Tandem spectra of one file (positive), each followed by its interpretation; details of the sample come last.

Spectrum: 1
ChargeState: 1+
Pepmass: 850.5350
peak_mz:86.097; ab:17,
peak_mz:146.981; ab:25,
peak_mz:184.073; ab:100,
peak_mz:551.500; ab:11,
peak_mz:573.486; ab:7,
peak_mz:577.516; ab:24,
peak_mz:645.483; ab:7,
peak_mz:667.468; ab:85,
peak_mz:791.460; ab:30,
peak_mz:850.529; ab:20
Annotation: Composition C48H78NNaO8P+; not identified further. Class: Glycerophospholipids. Confidence 0.97. tR 6.7 min. Collision energy 25.

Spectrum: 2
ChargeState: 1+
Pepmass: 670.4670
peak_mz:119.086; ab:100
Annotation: Best ion formula, uncertain: C40H64NO7+. Confidence 0.77. tR 6.8 min. Collision energy 25.

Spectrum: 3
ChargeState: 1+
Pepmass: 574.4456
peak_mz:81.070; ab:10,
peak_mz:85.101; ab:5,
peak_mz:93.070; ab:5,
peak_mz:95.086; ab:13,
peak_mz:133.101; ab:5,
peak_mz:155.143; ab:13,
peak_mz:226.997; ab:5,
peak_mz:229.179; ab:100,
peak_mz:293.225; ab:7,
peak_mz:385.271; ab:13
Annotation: Likely formula C35H56O5 ([M+NH4]+, ion C35H60NO5+). Class: Glycerolipids. Confidence 0.98. tR 6.9 min. Collision energy 25.

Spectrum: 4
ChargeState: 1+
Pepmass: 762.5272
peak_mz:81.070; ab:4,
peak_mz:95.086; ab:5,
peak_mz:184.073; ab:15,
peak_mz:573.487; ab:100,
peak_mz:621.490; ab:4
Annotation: PG 34:3, C40H73O10P, [M+NH4]+; phosphatidylglycerol (or its isomer BMP) by its class-specific fragments. tR 7.0 min. Collision energy 25.

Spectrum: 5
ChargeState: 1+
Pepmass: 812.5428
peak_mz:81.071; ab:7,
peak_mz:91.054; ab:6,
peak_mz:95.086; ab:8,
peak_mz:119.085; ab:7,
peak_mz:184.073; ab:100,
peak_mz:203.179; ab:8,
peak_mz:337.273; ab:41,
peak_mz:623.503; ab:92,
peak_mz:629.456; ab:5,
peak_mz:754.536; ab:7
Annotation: Composition C44H79NO10P+; not identified further. Class: Glycerophospholipids. Confidence 0.92. tR 7.0 min. Collision energy 25.

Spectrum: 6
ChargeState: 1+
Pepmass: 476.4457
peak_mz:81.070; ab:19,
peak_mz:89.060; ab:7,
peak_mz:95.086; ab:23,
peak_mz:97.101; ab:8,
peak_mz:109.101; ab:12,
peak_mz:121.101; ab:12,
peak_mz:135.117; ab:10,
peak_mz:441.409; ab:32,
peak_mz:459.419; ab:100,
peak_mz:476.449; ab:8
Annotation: Composition C31H58NO2+; not identified further. Confidence 0.96. tR 7.0 min. Collision energy 25.

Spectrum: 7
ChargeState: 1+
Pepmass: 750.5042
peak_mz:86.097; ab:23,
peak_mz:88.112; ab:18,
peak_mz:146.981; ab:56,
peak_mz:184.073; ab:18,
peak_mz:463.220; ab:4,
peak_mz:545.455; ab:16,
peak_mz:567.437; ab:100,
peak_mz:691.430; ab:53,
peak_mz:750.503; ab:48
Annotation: Likely formula C40H74NO8P ([M+Na]+, ion C40H74NNaO8P+). Class: Glycerophospholipids. Confidence 0.94. tR 7.0 min. Collision energy 25.

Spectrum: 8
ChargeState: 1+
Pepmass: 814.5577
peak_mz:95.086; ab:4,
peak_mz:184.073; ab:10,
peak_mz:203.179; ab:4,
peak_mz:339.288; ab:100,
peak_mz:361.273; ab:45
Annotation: Best ion formula, uncertain: C44H81NO10P+. tR 7.1 min. Collision energy 25.

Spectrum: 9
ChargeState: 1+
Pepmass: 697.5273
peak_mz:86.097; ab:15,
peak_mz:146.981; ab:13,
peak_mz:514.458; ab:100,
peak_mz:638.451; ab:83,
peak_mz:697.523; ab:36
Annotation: Lipid SM 32:1;O2 (C37H75N2O6P, [M+Na]+); chains and positions are not fixed. Confidence 0.97. tR 7.1 min. Collision energy 25.

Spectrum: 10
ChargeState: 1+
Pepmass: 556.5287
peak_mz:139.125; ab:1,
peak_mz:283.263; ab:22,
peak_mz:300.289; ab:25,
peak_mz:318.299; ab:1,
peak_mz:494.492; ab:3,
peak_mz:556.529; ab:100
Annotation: Best ion formula, uncertain: C34H70NO4+. Class: Fatty Acyls. Confidence 0.73. tR 7.1 min. Collision energy 25.

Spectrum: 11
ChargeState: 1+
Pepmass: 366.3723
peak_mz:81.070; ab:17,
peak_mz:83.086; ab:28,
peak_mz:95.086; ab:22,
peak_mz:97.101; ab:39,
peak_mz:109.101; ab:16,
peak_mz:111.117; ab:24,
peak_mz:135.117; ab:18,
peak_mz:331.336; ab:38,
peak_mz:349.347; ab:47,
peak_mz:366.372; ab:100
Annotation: Likely formula C24H47NO ([M+H]+, ion C24H48NO+). Class: Fatty Acyls. Confidence 0.94. tR 7.2 min. Collision energy 25.

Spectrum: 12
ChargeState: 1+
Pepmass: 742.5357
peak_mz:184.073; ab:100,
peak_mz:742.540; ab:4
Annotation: Composition C41H77NO8P+; not identified further. Class: Glycerophospholipids. Confidence 1.00. tR 7.2 min. Collision energy 25.

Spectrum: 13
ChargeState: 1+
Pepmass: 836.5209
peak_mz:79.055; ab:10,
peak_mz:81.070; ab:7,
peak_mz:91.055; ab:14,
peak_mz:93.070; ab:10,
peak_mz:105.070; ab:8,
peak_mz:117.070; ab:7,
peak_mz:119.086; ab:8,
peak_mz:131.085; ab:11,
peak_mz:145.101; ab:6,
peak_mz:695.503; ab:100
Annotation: PE 44:12, C49H74NO8P, [M+H]+; phosphatidylethanolamine by its class-specific fragments. tR 7.3 min. Collision energy 25.

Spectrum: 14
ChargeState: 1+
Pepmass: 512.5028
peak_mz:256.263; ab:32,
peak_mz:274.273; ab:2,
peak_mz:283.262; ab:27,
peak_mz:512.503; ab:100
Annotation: Composition C32H66NO3+; not identified further. Confidence 0.99. tR 7.4 min. Collision energy 25.

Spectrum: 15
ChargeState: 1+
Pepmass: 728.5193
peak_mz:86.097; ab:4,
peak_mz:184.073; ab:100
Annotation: Level 3: PC 32:3 | C40H74NO8P | [M+H]+. Sum composition; the individual chains are not resolved. tR 7.5 min. Collision energy 25.

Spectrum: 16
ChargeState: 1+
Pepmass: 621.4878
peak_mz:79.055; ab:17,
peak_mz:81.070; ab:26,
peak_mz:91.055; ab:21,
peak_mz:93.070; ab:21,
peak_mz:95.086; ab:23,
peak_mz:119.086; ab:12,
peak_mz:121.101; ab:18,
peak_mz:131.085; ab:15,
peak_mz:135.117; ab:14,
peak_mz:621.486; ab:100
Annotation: Likely formula C41H66O5 ([M+H-H2O]+, ion C41H65O4+). Class: Glycerolipids. Confidence 0.94. tR 7.6 min. Collision energy 25.

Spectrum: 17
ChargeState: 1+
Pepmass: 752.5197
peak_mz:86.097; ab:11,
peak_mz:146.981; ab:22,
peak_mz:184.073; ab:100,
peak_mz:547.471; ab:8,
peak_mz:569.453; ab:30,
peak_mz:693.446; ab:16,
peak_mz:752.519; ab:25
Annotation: Composition C40H76NNaO8P+; not identified further. Class: Glycerophospholipids. Confidence 0.98. tR 7.6 min. Collision energy 25.

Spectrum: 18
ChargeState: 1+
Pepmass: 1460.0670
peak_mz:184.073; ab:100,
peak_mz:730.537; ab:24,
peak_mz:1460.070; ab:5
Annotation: Lipid PC 32:2 (C40H76NO8P, [2M+H]+); chains and positions are not fixed. Another ion of the same compound would help confirm this. Confidence 0.91. tR 7.6 min. Collision energy 25.

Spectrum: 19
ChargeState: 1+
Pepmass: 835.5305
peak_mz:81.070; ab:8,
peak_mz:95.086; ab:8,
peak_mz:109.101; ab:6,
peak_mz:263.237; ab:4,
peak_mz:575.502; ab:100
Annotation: Likely formula C43H79O13P ([M+H]+, ion C43H80O13P+). Class: Glycerophospholipids. Confidence 0.98. tR 7.6 min. Collision energy 25.

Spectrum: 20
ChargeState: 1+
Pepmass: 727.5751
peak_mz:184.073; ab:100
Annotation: Likely formula C41H79N2O6P ([M+H]+, ion C41H80N2O6P+). Class: Sphingolipids. Confidence 0.98. tR 7.6 min. Collision energy 25.

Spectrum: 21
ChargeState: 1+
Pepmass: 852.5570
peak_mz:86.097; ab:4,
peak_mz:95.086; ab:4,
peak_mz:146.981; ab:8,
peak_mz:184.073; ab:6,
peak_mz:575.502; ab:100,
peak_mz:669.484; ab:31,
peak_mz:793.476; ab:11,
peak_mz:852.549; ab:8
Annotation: Likely formula C43H79O13P ([M+NH4]+, ion C43H83NO13P+). Class: Glycerophospholipids. Confidence 0.94. tR 7.7 min. Collision energy 25.

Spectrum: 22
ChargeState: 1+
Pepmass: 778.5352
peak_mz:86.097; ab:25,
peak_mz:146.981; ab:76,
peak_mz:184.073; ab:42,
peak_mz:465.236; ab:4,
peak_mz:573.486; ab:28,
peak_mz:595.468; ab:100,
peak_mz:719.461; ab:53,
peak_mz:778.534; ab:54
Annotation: Likely formula C42H78NO8P ([M+Na]+, ion C42H78NNaO8P+). Class: Glycerophospholipids. Confidence 0.96. tR 7.7 min. Collision energy 25.

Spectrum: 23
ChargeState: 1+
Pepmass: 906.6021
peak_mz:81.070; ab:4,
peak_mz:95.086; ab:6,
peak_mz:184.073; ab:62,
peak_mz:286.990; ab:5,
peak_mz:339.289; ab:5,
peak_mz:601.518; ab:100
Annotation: Level 3: PC 46:12 | C54H84NO8P | [M+H]+. tR 7.7 min. Collision energy 25.

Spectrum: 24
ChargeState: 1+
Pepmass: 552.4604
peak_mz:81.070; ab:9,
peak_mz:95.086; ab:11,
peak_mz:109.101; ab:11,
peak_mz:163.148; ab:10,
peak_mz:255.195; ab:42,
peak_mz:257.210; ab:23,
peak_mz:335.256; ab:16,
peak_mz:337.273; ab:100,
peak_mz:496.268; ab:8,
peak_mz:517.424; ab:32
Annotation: Fragments are those of a diacylglycerol. Mass fits DG 30:3, C33H58O5, as [M+NH4]+. Only the total of carbons and double bonds is known. tR 7.8 min. Collision energy 25.

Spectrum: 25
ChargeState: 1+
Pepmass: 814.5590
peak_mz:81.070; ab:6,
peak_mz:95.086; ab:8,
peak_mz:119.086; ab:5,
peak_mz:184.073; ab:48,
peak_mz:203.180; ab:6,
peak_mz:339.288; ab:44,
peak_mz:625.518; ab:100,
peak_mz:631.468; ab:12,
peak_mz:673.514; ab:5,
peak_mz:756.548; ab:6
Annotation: Composition C44H81NO10P+; not identified further. Class: Glycerophospholipids. Confidence 0.94. tR 7.9 min. Collision energy 25.

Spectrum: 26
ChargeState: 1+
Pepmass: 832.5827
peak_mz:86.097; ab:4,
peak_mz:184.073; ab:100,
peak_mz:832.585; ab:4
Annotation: Fragments are those of a phosphatidylcholine. Mass fits PC 40:7, C48H82NO8P, as [M+H]+. tR 7.9 min. Collision energy 25.

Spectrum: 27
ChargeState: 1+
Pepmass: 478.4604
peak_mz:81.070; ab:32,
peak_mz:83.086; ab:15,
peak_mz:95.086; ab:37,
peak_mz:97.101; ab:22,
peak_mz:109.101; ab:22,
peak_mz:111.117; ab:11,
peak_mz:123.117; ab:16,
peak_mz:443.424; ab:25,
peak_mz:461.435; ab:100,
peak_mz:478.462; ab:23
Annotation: Formula only (level 4): ion C31H60NO2+; adduct uncertain. tR 7.9 min. Collision energy 25.

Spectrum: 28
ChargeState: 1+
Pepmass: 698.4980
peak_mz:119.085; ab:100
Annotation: Best ion formula, uncertain: C42H68NO7+. Confidence 0.72. tR 7.9 min. Collision energy 25.

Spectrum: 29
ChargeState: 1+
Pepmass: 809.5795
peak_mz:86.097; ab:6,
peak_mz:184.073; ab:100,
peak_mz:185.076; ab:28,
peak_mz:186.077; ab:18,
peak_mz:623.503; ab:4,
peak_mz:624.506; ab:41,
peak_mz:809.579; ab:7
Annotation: Best ion formula, uncertain: C45H82N2O8P+. tR 8.0 min. Collision energy 25.

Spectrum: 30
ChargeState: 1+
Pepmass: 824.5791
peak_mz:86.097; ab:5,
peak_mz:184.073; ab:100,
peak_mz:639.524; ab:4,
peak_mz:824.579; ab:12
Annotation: Lipid PC 38:5;O (C46H82NO9P, [M+H]+); chains and positions are not fixed. Confidence 0.93. tR 8.1 min. Collision energy 25.

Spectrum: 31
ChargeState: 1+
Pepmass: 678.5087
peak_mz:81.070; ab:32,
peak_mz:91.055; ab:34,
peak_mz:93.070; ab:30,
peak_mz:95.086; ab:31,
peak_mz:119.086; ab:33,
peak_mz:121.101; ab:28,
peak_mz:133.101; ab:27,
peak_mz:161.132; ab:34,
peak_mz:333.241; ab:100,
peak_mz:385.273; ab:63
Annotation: [M+NH4]+ of DG 18:4_22:6, C43H64O5 (rule-based lipid annotation). tR 8.1 min. Collision energy 25.

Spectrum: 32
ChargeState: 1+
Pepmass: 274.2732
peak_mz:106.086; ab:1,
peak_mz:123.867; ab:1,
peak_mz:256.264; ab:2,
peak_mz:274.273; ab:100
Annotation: Composition C16H36NO2+; not identified further. Confidence 1.00. tR 8.1 min. Collision energy 25.
Chance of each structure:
  Palmitic acid, CCCCCCCCCCCCCCCC(=O)O as [M+NH4]+ (0.30)
  Lauryldiethanolamine, CCCCCCCCCCCCN(CCO)CCO as [M+H]+ (0.07)
  something else (0.63)

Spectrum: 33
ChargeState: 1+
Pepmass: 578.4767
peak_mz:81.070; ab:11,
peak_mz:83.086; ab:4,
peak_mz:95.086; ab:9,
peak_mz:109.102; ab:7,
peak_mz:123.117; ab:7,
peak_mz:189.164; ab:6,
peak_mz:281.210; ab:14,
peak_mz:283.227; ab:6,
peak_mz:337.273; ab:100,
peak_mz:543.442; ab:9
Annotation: Head-group and chain ions give diacylglycerol: DG 14:2_18:2, C35H60O5, [M+NH4]+. tR 8.2 min. Collision energy 25.

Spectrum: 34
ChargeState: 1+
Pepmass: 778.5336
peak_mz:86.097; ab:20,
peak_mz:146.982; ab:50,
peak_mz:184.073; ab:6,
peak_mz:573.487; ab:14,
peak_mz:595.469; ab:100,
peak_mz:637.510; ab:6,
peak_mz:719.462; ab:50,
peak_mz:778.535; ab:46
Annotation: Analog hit: PC 34:1 | [M+Na]+ | delta -4.0313 | -H4. (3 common, 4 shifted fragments) Likely C42H78NO8P, observed as [M+Na]+. Likely change: four fewer hydrogens (two more double bonds or rings). tR 8.2 min. Collision energy 25.

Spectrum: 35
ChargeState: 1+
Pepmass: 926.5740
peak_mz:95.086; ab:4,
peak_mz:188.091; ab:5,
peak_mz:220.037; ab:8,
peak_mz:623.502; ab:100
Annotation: Composition C49H85NO13P+; not identified further. Class: Glycerophospholipids. Confidence 0.95. tR 8.3 min. Collision energy 25.

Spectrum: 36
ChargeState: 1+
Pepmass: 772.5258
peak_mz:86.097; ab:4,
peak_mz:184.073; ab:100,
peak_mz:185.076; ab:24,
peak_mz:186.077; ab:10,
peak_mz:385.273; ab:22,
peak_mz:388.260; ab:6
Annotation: Composition C45H75NO7P+; not identified further. Class: Glycerophospholipids. Confidence 0.99. tR 8.4 min. Collision energy 25.

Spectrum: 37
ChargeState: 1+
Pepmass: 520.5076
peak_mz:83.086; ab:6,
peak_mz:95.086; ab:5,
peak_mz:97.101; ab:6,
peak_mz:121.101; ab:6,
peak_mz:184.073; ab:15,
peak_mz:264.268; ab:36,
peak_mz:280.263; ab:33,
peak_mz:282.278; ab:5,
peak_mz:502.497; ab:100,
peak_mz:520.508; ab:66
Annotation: Composition C34H66NO2+; not identified further. Class: Sphingolipids. Confidence 1.00. tR 8.5 min. Collision energy 25.

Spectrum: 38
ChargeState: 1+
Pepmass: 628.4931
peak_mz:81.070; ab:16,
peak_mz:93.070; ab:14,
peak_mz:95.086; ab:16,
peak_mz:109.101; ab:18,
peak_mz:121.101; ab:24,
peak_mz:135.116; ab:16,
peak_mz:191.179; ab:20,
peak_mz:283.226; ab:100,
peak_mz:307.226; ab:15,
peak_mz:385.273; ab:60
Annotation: diacylglycerol; DG 14:1_22:6; C39H62O5; [M+NH4]+. Double-bond positions are not determined. tR 8.5 min. Collision energy 25.

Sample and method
Sample origin: Mus musculus
Acquired on: Thermo Q Exactive Plus Orbitrap
Genotype: wild type
Treatment: 24 h fasting, no NAC
Material: liver
Method: positive mode, reversed phase C18
Data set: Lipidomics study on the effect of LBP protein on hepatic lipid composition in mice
